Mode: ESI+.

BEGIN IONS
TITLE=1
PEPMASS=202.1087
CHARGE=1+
161.082 100 C8H9N4+
202.109 33 C10H12N5+ precursor
120.056 24 C6H6N3+
179.093 14
79.029 9 C4H3N2+
93.045 8 C5H5N2+
121.064 6
134.071 5 C7H8N3+
175.098 4
END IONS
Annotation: The ion is C10H12N5+. Retention 12.1 min.

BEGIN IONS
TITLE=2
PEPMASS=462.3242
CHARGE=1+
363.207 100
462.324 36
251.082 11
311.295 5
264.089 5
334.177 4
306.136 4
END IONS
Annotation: No annotation. Retention 12.1 min.

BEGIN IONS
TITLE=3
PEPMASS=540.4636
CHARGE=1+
90.055 100 C3H8NO2+
312.254 40 C18H34NO3+
330.264 17 C18H36NO4+
301.060 15
522.527 12
109.101 9 C8H13+
95.086 9 C7H11+
97.101 8 C7H13+
81.070 7 C6H9+
303.057 7
302.060 6
149.132 6 C11H17+
83.086 6 C6H11+
300.063 6
END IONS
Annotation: Likely formula C32H61NO5 ([M+H]+, ion C32H62NO5+). Class: Carboxylic acids and derivatives. Retention 12.1 min.

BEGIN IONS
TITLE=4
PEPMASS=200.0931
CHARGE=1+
159.067 100 C8H7N4+
136.051 81
118.040 72 C6H4N3+
160.074 64 C8H8N4+•
200.093 63 C10H10N5+ precursor
109.040 23
133.064 16 C7H7N3+•
132.056 13 C7H6N3+
173.083 9 C9H9N4+
177.077 7
120.056 4 C6H6N3+
122.071 4
150.066 3
END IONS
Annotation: The ion is C10H10N5+. Retention 12.2 min.

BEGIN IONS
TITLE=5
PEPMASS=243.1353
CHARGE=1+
202.109 100 C10H12N5+
161.082 89 C8H9N4+
220.120 78
179.093 40
243.137 18 C12H15N6+ precursor
120.056 8 C6H6N3+
134.071 4
END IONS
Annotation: The ion is C12H15N6+. Another ion of the same compound would help confirm this. Retention 12.2 min.

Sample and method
Source given for the study: environmental samples
Instrument: Q Exactive
Study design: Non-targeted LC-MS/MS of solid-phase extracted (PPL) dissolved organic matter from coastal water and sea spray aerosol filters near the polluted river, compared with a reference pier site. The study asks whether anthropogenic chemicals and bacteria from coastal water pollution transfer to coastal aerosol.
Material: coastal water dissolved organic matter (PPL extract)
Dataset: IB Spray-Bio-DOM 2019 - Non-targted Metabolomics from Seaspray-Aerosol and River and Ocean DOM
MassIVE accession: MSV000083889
